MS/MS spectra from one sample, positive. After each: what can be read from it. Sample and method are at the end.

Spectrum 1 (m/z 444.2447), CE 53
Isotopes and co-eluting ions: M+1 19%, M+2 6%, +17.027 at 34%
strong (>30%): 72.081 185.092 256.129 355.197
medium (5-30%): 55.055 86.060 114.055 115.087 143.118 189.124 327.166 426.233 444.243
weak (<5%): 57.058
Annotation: C19H34N5O7+; most likely C19H33N5O7 as [M+H]+. No structure assigned. Class: Carboxylic acids and derivatives. Estimated probability 0.97. Retention 125 s.
Candidates for C19H33N5O7 [M+H]+, with the chance of each: CC(=O)NC(C)C(=O)NC(C)C(=O)NC(C)C(=O)NC(C(=O)NC(C)C(=O)O)C(C)C (in silico): 13% | not listed: 87%
Assigned peaks: 55.055: C4H7+ | 72.081: C4H10N+ | 86.060: C4H8NO+ | 114.055: C5H8NO2+ | 115.087: C5H11N2O+ | 143.118: C7H15N2O+ | 185.092: C8H13N2O3+ | 189.124: C8H17N2O3+ | 256.129: C11H18N3O4+ | 327.166: C14H23N4O5+ | 355.197: C16H27N4O5+ loss of C3H7NO2 | 444.243: C19H34N5O7+ precursor

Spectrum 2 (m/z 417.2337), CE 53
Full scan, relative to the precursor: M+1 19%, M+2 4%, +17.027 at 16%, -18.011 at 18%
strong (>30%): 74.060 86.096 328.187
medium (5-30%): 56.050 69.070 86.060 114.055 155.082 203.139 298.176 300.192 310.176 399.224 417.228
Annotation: C18H33N4O7+; most likely C18H32N4O7 as [M+H]+. No structure assigned. Class: Carboxylic acids and derivatives. Estimated probability 0.92. Retention 122 s.
Candidates for C18H32N4O7 [M+H]+, with the chance of each: CCC(C)C(NC(=O)C(NC(=O)C(C)NC(C)=O)C(C)O)C(=O)NC(C)C(=O)O (in silico): 17% | not listed: 83%
Assigned peaks: 56.050: C3H6N+ | 69.070: C5H9+ | 74.060: C3H8NO+ | 86.060: C4H8NO+ | 86.096: C5H12N+ | 114.055: C5H8NO2+ | 155.082: C7H11N2O2+ | 203.139: C9H19N2O3+ | 298.176: C14H24N3O4+ | 300.192: C14H26N3O4+ | 310.176: C15H24N3O4+ | 328.187: C15H26N3O5+ loss of C3H7NO2 | 399.224: C18H31N4O6+ loss of H2O

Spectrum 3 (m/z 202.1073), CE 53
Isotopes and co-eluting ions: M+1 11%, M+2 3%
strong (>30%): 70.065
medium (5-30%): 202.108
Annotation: Composition C9H16NO4+; not identified further. Estimated probability 0.91. Retention 158 s.
Assigned peaks: 70.065: C4H8N+ | 202.108: C9H16NO4+ precursor

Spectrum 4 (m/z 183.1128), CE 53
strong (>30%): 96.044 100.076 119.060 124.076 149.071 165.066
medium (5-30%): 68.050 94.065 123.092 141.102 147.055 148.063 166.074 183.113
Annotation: Composition C9H15N2O2+; not identified further. Estimated probability 0.99. Retention 128 s.
Candidates for C9H14N2O2 [M+H]+, with the chance of each: CC(=O)NCCCN1CC=CC1=O (in silico): 8% | CC#CC(=O)NCCCNC(C)=O (in silico): 3% | not listed: 89%
Assigned peaks: 68.050: C4H6N+ | 94.065: C6H8N+ loss of C3H7NO2 | 96.044: C5H6NO+ loss of C4H9NO | 100.076: C5H10NO+ loss of C4H5NO | 119.060: C7H7N2+ loss of C2H8O2 | 123.092: C7H11N2+ loss of C2H4O2 | 124.076: C7H10NO+ loss of C2H5NO | 141.102: C7H13N2O+ loss of C2H2O | 149.071: C8H9N2O+ loss of CH6O | 183.113: C9H15N2O2+ precursor

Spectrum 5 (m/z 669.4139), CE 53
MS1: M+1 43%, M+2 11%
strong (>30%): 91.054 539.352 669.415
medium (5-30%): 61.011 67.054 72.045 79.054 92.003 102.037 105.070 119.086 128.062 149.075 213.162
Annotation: C35H61N2O8S+; most likely C35H60N2O8S as [M+H]+. No structure assigned. Estimated probability 0.92. Retention 125 s.
Candidates for C35H60N2O8S [M+H]+, with the chance of each: CC(CCC(=O)SCCNC(=O)CCNC(=O)C(O)C(C)(C)CO)C1CCC2C3C(O)CC4CC(O)CCC4(C)C3CC(O)C12C (in silico): 17% | not listed: 83%
Assigned peaks: 61.011: C2H5S+ | 67.054: C5H7+ | 72.045: C3H6NO+ | 79.054: C6H7+ | 91.054: C7H7+ | 102.037: C4H8NS+ | 105.070: C8H9+ | 119.086: C9H11+ | 128.062: C10H8+• | 149.075: C5H13N2OS+ | 539.352: C29H51N2O5S+ | 669.415: C35H61N2O8S+ precursor

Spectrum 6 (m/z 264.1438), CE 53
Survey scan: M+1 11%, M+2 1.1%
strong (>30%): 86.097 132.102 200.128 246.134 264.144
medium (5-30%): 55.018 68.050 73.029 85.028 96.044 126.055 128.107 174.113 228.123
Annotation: C11H22NO6+; most likely C11H21NO6 as [M+H]+. No structure assigned. Class: Carboxylic acids and derivatives. Estimated probability 0.95. Retention 145 s.
Candidates for C11H21NO6 [M+H]+, with the chance of each: CC(C)CC(NC1OC(CO)C(O)C1O)C(=O)O (in silico): 17% | CC(C)CC(NC1OCC(O)C(O)C1O)C(=O)O (in silico): 6% | not listed: 77%
Assigned peaks: 55.018: C3H3O+ | 68.050: C4H6N+ | 73.029: C3H5O2+ | 85.028: C4H5O2+ | 86.097: C5H12N+ | 96.044: C5H6NO+ | 126.055: C6H8NO2+ | 128.107: C7H14NO+ | 132.102: C6H14NO2+ | 174.113: C8H16NO3+ loss of C3H6O3 | 200.128: C10H18NO3+ loss of CH2O2 + H2O | 228.123: C11H18NO4+ loss of 2 H2O | 246.134: C11H20NO5+ loss of H2O | 264.144: C11H22NO6+ precursor

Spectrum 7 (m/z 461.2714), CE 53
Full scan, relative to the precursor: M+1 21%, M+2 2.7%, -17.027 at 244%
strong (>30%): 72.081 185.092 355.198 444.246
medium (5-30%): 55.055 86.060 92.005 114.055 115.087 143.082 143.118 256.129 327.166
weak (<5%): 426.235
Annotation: C19H37N6O7+; most likely C19H33N5O7 as [M+NH4]+. No structure assigned. Estimated probability 0.96. Retention 128 s.
Candidates for C19H33N5O7 [M+NH4]+, with the chance of each: CC(=O)NC(C)C(=O)NC(C)C(=O)NC(C)C(=O)NC(C(=O)NC(C)C(=O)O)C(C)C (in silico): 15% | not listed: 85%
Assigned peaks: 55.055: C4H7+ | 72.081: C4H10N+ | 86.060: C4H8NO+ | 114.055: C5H8NO2+ | 115.087: C5H11N2O+ | 143.082: C6H11N2O2+ | 143.118: C7H15N2O+ | 185.092: C8H13N2O3+ | 256.129: C11H18N3O4+ | 327.166: C14H23N4O5+ | 355.198: C16H27N4O5+ | 426.235: C19H32N5O6+ loss of H2O + NH3 | 444.246: C19H34N5O7+ loss of NH3

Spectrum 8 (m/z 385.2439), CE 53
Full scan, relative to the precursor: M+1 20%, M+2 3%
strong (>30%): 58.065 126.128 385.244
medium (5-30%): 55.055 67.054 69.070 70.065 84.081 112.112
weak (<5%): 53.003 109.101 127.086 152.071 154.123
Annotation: C18H33N4O5+ fits the precursor and fragments; [M+H]+ of C18H32N4O5. Structure not assigned. Retention 115 s.
Assigned peaks: 53.003: C3HO+ | 55.055: C4H7+ | 58.065: C3H8N+ | 67.054: C5H7+ | 69.070: C5H9+ | 70.065: C4H8N+ | 84.081: C5H10N+ | 109.101: C8H13+ | 112.112: C7H14N+ | 126.128: C8H16N+ | 127.086: C6H11N2O+ | 152.071: C8H10NO2+ | 154.123: C9H16NO+ | 385.244: C18H33N4O5+ precursor

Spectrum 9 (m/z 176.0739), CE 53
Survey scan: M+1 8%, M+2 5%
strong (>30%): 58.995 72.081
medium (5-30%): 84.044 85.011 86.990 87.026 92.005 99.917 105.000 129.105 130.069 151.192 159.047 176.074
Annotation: C7H14NO2S+; most likely C7H13NO2S as [M+H]+. No structure assigned. Estimated probability 0.89. Retention 158 s.
Candidates for C7H13NO2S [M+H]+, with the chance of each: 2-propyl-1,3-thiazolidine-4-carboxylic acid, CCCC1NC(C(=O)O)CS1: 13% | 2-propan-2-yl-1,3-thiazolidine-4-carboxylic acid, CC(C)C1NC(C(=O)O)CS1: 8% | not listed: 79%
Assigned peaks: 58.995: C2H3S+ | 72.081: C4H10N+ | 84.044: C4H6NO+ loss of C3H8OS | 85.011: C4H5S+ loss of C3H9NO2 | 86.990: C3H3OS+ loss of C4H11NO | 87.026: C4H7S+ loss of C3H7NO2 | 105.000: C3H5O2S+ loss of C4H9N | 130.069: C6H12NS+ loss of CH2O2 | 159.047: C7H11O2S+ loss of NH3 | 176.074: C7H14NO2S+ precursor

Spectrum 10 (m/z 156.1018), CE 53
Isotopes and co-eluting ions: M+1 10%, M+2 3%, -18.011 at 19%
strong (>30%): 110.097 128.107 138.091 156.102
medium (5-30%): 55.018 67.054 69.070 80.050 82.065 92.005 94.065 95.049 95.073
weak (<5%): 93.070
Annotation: C8H14NO2+; most likely C8H13NO2 as [M+H]+. No structure assigned. Estimated probability 0.73. Retention 112 s.
Assigned peaks: 55.018: C3H3O+ | 67.054: C5H7+ loss of C3H7NO2 | 69.070: C5H9+ loss of C3H5NO2 | 80.050: C5H6N+ loss of C3H8O2 | 82.065: C5H8N+ loss of C3H6O2 | 93.070: C7H9+ loss of CH5NO2 | 94.065: C6H8N+ loss of C2H6O2 | 95.049: C6H7O+ loss of C2H7NO | 110.097: C7H12N+ loss of CH2O2 | 128.107: C7H14NO+ loss of CO | 138.091: C8H12NO+ loss of H2O | 156.102: C8H14NO2+ precursor

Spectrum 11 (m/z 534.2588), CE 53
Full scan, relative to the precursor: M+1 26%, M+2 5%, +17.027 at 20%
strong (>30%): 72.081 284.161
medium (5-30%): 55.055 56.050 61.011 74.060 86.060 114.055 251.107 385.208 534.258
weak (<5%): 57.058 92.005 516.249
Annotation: C22H40N5O8S+; most likely C22H39N5O8S as [M+H]+. No structure assigned. Estimated probability 0.95. Retention 125 s.
Assigned peaks: 55.055: C4H7+ | 56.050: C3H6N+ | 61.011: C2H5S+ | 72.081: C4H10N+ | 74.060: C3H8NO+ | 86.060: C4H8NO+ | 114.055: C5H8NO2+ | 284.161: C13H22N3O4+ | 385.208: C17H29N4O6+ | 516.249: C22H38N5O7S+ loss of H2O | 534.258: C22H40N5O8S+ precursor

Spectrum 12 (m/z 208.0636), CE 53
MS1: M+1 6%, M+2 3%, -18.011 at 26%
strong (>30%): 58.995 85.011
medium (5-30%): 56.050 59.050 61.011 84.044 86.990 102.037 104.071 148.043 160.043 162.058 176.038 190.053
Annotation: C7H14NO4S+; most likely C7H13NO4S as [M+H]+. No structure assigned. Class: Carboxylic acids and derivatives. Estimated probability 0.99. Retention 115 s.
Candidates for C7H13NO4S [M+H]+, with the chance of each: COC(C)C(=O)NC(CS)C(=O)O (in silico): 6% | CC(CC(=O)O)NC(CS)C(=O)O (in silico): 5% | not listed: 89%
Assigned peaks: 56.050: C3H6N+ | 58.995: C2H3S+ | 59.050: C3H7O+ | 61.011: C2H5S+ | 84.044: C4H6NO+ | 85.011: C4H5S+ | 86.990: C3H3OS+ | 102.037: C4H8NS+ | 104.071: C4H10NO2+ | 148.043: C5H10NO2S+ loss of C2H4O2 | 160.043: C6H10NO2S+ loss of CH4O2 | 162.058: C6H12NO2S+ loss of CH2O2 | 176.038: C6H10NO3S+ loss of CH4O | 190.053: C7H12NO3S+ loss of H2O

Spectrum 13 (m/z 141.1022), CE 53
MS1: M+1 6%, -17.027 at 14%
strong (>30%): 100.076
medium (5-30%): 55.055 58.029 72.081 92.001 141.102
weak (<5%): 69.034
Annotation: Composition C7H13N2O+; not identified further. Estimated probability 0.99. Retention 138 s.
Assigned peaks: 55.055: C4H7+ loss of C3H6N2O | 58.029: C2H4NO+ loss of C5H9N | 69.034: C4H5O+ loss of C3H8N2 | 72.081: C4H10N+ loss of C3H3NO | 100.076: C5H10NO+ loss of C2H3N | 141.102: C7H13N2O+ precursor

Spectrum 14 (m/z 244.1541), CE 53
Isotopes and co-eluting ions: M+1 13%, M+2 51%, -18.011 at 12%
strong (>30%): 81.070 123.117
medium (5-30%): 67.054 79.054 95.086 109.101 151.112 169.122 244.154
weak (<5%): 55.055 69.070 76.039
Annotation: Composition C12H22NO4+; not identified further. Estimated probability 0.99. Retention 112 s.
Assigned peaks: 55.055: C4H7+ | 67.054: C5H7+ | 69.070: C5H9+ | 76.039: C2H6NO2+ | 79.054: C6H7+ | 81.070: C6H9+ | 95.086: C7H11+ | 109.101: C8H13+ | 123.117: C9H15+ | 151.112: C10H15O+ loss of C2H7NO3 | 169.122: C10H17O2+ loss of C2H5NO2 | 244.154: C12H22NO4+ precursor

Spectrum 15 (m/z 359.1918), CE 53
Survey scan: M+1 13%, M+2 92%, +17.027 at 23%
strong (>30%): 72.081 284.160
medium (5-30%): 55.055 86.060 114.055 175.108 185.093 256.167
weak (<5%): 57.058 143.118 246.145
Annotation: C15H27N4O6+; most likely C15H26N4O6 as [M+H]+. No structure assigned. Class: Polypeptides. Estimated probability 0.97. Retention 145 s.
Candidates for C15H26N4O6 [M+H]+, with the chance of each: CC(=O)NC(C)C(=O)NC(C)C(=O)NC(C(=O)NCC(=O)O)C(C)C (in silico): 20% | not listed: 80%
Assigned peaks: 55.055: C4H7+ | 72.081: C4H10N+ | 86.060: C4H8NO+ | 114.055: C5H8NO2+ | 143.118: C7H15N2O+ | 175.108: C7H15N2O3+ | 185.093: C8H13N2O3+ | 246.145: C10H20N3O4+ | 256.167: C12H22N3O3+ | 284.160: C13H22N3O4+ loss of C2H5NO2

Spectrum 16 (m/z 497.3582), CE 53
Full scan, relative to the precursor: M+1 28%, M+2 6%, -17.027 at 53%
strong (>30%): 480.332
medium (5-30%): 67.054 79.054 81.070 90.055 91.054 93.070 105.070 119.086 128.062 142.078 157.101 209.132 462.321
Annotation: C27H49N2O6+; most likely C27H45NO6 as [M+NH4]+. No structure assigned. Class: Steroids and steroid derivatives. Estimated probability 0.97. Retention 125 s.
Assigned peaks: 67.054: C5H7+ | 79.054: C6H7+ | 81.070: C6H9+ | 90.055: C3H8NO2+ | 91.054: C7H7+ | 93.070: C7H9+ | 105.070: C8H9+ | 119.086: C9H11+ | 142.078: C11H10+• | 157.101: C12H13+ | 462.321: C27H44NO5+ loss of H2O + NH3 | 480.332: C27H46NO6+ loss of NH3

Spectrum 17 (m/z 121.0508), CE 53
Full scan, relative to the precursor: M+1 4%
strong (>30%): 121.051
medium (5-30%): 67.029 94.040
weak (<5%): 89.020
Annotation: C5H5N4+; most likely C5H4N4 as [M+H]+. No structure assigned. Estimated probability 0.95. Retention 152 s.
Candidates for C5H4N4 [M+H]+, with the chance of each: Purine, c1ncc2nc[nH]c2n1: 48% | 1H-pyrrolo[2,3-d]imidazol-5-imine, N=C1C=c2[nH]cnc2=N1: 8% | not listed: 44%
Assigned peaks: 67.029: C3H3N2+ loss of C2H2N2 | 94.040: C4H4N3+ loss of HCN | 121.051: C5H5N4+ precursor

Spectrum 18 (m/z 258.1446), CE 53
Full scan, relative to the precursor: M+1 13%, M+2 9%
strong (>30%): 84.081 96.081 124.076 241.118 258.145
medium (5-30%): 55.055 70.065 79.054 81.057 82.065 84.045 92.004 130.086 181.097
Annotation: Ion formula probably C11H20N3O4+. Class: Carboxylic acids and derivatives. Estimated probability 0.78. Retention 148 s.
Assigned peaks: 55.055: C4H7+ | 70.065: C4H8N+ | 79.054: C6H7+ | 82.065: C5H8N+ | 84.045: C4H6NO+ | 84.081: C5H10N+ | 96.081: C6H10N+ | 124.076: C7H10NO+ | 130.086: C6H12NO2+ | 181.097: C9H13N2O2+ loss of C2H7NO2 | 241.118: C11H17N2O4+ loss of NH3 | 258.145: C11H20N3O4+ precursor

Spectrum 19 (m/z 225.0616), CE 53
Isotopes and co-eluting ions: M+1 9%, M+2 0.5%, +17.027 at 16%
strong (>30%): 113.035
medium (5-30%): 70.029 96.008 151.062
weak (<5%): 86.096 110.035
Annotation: Composition C8H9N4O4+; not identified further. Estimated probability 1.00. Retention 115 s.
Assigned peaks: 70.029: C3H4NO+ | 96.008: C4H2NO2+ | 110.035: C4H4N3O+ | 113.035: C4H5N2O2+ | 151.062: C6H7N4O+ loss of C2H2O3

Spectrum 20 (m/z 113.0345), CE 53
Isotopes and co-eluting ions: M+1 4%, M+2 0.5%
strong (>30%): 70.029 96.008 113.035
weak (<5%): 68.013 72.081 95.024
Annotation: Composition C4H5N2O2+; not identified further. Class: Diazines. Estimated probability 1.00. Retention 115 s.
Assigned peaks: 68.013: C3H2NO+ loss of CH3NO | 70.029: C3H4NO+ loss of HNCO | 95.024: C4H3N2O+ loss of H2O | 96.008: C4H2NO2+ loss of NH3 | 113.035: C4H5N2O2+ precursor

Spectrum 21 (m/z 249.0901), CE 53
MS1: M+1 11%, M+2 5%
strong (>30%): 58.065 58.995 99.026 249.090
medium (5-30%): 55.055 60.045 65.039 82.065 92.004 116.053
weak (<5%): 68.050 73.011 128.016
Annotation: C9H17N2O4S+; most likely C9H16N2O4S as [M+H]+. No structure assigned. Class: Carboxylic acids and derivatives. Estimated probability 0.98. Retention 125 s.
Candidates for C9H16N2O4S [M+H]+, with the chance of each: CC1(C)NC(C(=O)NC(CO)C(=O)O)CS1 (in silico): 19% | not listed: 81%
Assigned peaks: 55.055: C4H7+ | 58.065: C3H8N+ | 58.995: C2H3S+ | 60.045: C2H6NO+ | 65.039: C5H5+ | 68.050: C4H6N+ | 73.011: C3H5S+ | 82.065: C5H8N+ | 99.026: C5H7S+ | 116.053: C5H10NS+ | 128.016: C5H6NOS+ | 249.090: C9H17N2O4S+ precursor

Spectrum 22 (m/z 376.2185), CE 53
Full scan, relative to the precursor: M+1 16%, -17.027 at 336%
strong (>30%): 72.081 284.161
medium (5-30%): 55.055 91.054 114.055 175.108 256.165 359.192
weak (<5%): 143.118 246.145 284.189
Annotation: C15H30N5O6+; most likely C15H26N4O6 as [M+NH4]+. No structure assigned. Class: Polypeptides. Estimated probability 0.98. Retention 148 s.
Candidates for C15H26N4O6 [M+NH4]+, with the chance of each: CC(=O)NC(C)C(=O)NC(C)C(=O)NC(C(=O)NCC(=O)O)C(C)C (in silico): 18% | not listed: 82%
Assigned peaks: 55.055: C4H7+ | 72.081: C4H10N+ | 91.054: C7H7+ | 114.055: C5H8NO2+ | 143.118: C7H15N2O+ | 175.108: C7H15N2O3+ | 246.145: C10H20N3O4+ | 256.165: C12H22N3O3+ | 284.161: C13H22N3O4+ loss of C2H8N2O2 | 359.192: C15H27N4O6+ loss of NH3

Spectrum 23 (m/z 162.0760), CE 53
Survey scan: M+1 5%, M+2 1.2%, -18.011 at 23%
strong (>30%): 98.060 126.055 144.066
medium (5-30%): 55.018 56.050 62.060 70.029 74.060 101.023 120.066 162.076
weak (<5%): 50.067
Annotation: C6H12NO4+; most likely C6H11NO4 as [M+H]+. No structure assigned. Estimated probability 0.96. Retention 145 s.
Candidates for C6H11NO4 [M+H]+, with the chance of each: 4-(2-hydroxyethylamino)-4-oxobutanoic acid, O=C(O)CCC(=O)NCCO: 32% | 4-(2-aminoethoxy)-4-oxobutanoic acid, NCCOC(=O)CCC(=O)O: 10% | not listed: 58%
Assigned peaks: 55.018: C3H3O+ | 56.050: C3H6N+ | 62.060: C2H8NO+ | 70.029: C3H4NO+ loss of C3H8O3 | 74.060: C3H8NO+ loss of C3H4O3 | 98.060: C5H8NO+ loss of CH2O2 + H2O | 101.023: C4H5O3+ loss of C2H7NO | 120.066: C4H10NO3+ loss of C2H2O | 126.055: C6H8NO2+ loss of 2 H2O | 144.066: C6H10NO3+ loss of H2O | 162.076: C6H12NO4+ precursor

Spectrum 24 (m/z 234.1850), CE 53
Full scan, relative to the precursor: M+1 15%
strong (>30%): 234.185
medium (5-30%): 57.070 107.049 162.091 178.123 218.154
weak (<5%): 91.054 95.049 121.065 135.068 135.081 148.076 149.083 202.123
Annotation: C15H24NO+; most likely C15H23NO as [M+H]+. No structure assigned. Estimated probability 0.93. Retention 115 s.
Assigned peaks: 57.070: C4H9+ | 91.054: C7H7+ | 95.049: C6H7O+ | 107.049: C7H7O+ | 121.065: C8H9O+ | 135.068: C8H9NO+• | 135.081: C9H11O+ loss of C6H13N | 148.076: C9H10NO+ loss of C6H14 | 149.083: C9H11NO+• | 162.091: C10H12NO+ loss of C5H12 | 178.123: C11H16NO+ loss of C4H8 | 218.154: C14H20NO+ loss of CH4 | 234.185: C15H24NO+ precursor

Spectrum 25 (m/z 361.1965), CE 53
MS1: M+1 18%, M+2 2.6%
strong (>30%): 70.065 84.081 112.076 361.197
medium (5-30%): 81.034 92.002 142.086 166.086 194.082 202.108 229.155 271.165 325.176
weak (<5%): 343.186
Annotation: Level 4: C16H28N2O7 | [M+H]+. Retention 131 s.
Assigned peaks: 70.065: C4H8N+ | 81.034: C5H5O+ | 84.081: C5H10N+ | 112.076: C6H10NO+ | 142.086: C7H12NO2+ | 166.086: C9H12NO2+ | 194.082: C10H12NO3+ | 202.108: C9H16NO4+ | 229.155: C11H21N2O3+ | 271.165: C13H23N2O4+ loss of C3H6O3 | 325.176: C16H25N2O5+ loss of 2 H2O | 361.197: C16H29N2O7+ precursor

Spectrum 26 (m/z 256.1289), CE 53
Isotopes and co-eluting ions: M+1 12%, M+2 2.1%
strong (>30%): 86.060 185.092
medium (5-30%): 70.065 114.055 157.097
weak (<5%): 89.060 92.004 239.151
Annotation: Ion formula probably C11H18N3O4+. May be an in-source fragment. Estimated probability 0.79. Retention 151 s.
Assigned peaks: 70.065: C4H8N+ | 86.060: C4H8NO+ | 89.060: C4H9O2+ | 114.055: C5H8NO2+ | 157.097: C7H13N2O2+ loss of C4H5NO2 | 185.092: C8H13N2O3+ loss of C3H5NO

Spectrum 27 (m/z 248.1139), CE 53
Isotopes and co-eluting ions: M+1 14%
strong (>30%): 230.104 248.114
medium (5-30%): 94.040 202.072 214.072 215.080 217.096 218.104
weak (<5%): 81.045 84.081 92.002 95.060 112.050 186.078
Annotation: Ion formula probably C11H14N5O2+. Estimated probability 0.57. Retention 145 s.
Candidates for C11H13N5O2 [M+H]+, with the chance of each: CC(CO)c1cn2c3nc[nH]c3c(=O)n(C)c2n1 (in silico): 15% | not listed: 85%
Assigned peaks: 81.045: C4H5N2+ | 84.081: C5H10N+ | 94.040: C4H4N3+ | 95.060: C5H7N2+ | 112.050: C4H6N3O+ | 186.078: C9H8N5+ loss of C2H6O2 | 202.072: C9H8N5O+ loss of C2H6O | 214.072: C10H8N5O+ loss of CH6O | 215.080: C10H9N5O+• | 217.096: C10H11N5O+• | 218.104: C10H12N5O+ loss of CH2O | 230.104: C11H12N5O+ loss of H2O | 248.114: C11H14N5O2+ precursor

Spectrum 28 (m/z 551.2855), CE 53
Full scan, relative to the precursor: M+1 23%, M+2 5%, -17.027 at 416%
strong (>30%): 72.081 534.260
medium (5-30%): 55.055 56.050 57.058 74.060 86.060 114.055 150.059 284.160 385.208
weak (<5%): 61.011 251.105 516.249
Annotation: C22H43N6O8S+; most likely C22H39N5O8S as [M+NH4]+. No structure assigned. Class: Carboxylic acids and derivatives. Estimated probability 0.97. Retention 128 s.
Candidates for C22H39N5O8S [M+NH4]+, with the chance of each: CSCCC(NC(=O)C(NC(=O)C(NC(=O)C(C)NC(=O)C(C)NC(C)=O)C(C)C)C(C)O)C(=O)O (in silico): 12% | not listed: 88%
Assigned peaks: 55.055: C4H7+ | 56.050: C3H6N+ | 61.011: C2H5S+ | 72.081: C4H10N+ | 74.060: C3H8NO+ | 86.060: C4H8NO+ | 114.055: C5H8NO2+ | 150.059: C5H12NO2S+ | 284.160: C13H22N3O4+ | 385.208: C17H29N4O6+ | 516.249: C22H38N5O7S+ loss of H2O + NH3 | 534.260: C22H40N5O8S+ loss of NH3

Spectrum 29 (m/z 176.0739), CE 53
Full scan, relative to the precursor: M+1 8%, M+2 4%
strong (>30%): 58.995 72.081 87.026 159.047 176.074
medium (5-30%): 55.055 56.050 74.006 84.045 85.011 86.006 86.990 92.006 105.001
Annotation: C7H14NO2S+; most likely C7H13NO2S as [M+H]+. No structure assigned. Class: Carboxylic acids and derivatives. Estimated probability 0.94. Retention 119 s.
Candidates for C7H13NO2S [M+H]+, with the chance of each: 2-propyl-1,3-thiazolidine-4-carboxylic acid, CCCC1NC(C(=O)O)CS1: 14% | 2-propan-2-yl-1,3-thiazolidine-4-carboxylic acid, CC(C)C1NC(C(=O)O)CS1: 8% | not listed: 78%
Assigned peaks: 55.055: C4H7+ | 56.050: C3H6N+ | 58.995: C2H3S+ | 72.081: C4H10N+ | 74.006: C2H4NS+ | 84.045: C4H6NO+ loss of C3H8OS | 85.011: C4H5S+ loss of C3H9NO2 | 86.006: C3H4NS+ loss of C4H10O2 | 86.990: C3H3OS+ loss of C4H11NO | 87.026: C4H7S+ loss of C3H7NO2 | 105.001: C3H5O2S+ loss of C4H9N | 159.047: C7H11O2S+ loss of NH3 | 176.074: C7H14NO2S+ precursor

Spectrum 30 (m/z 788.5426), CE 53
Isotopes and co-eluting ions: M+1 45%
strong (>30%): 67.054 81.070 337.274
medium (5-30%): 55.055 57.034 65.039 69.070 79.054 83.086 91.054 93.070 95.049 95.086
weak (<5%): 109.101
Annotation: Composition C42H79NO10P+; not identified further. Class: Glycerophospholipids. Estimated probability 0.99. Retention 155 s.
Assigned peaks: 55.055: C4H7+ | 57.034: C3H5O+ | 65.039: C5H5+ | 67.054: C5H7+ | 69.070: C5H9+ | 79.054: C6H7+ | 81.070: C6H9+ | 83.086: C6H11+ | 91.054: C7H7+ | 93.070: C7H9+ | 95.049: C6H7O+ | 95.086: C7H11+ | 109.101: C8H13+ | 337.274: C21H37O3+

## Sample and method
Organism: Mus musculus
Mass spectrometer: Thermo Q Exactive Orbitrap
Time: 4 h after injection
Treatment: vehicle (saline)
Material: duodenum intestinal content
Sample metadata: sample source: Intestinal content; treatment group: Vehicle; chromatography: HILIC; Merck SeQuant ZIC-HILIC (150 x 2.1 mm, 5 µm)
Study: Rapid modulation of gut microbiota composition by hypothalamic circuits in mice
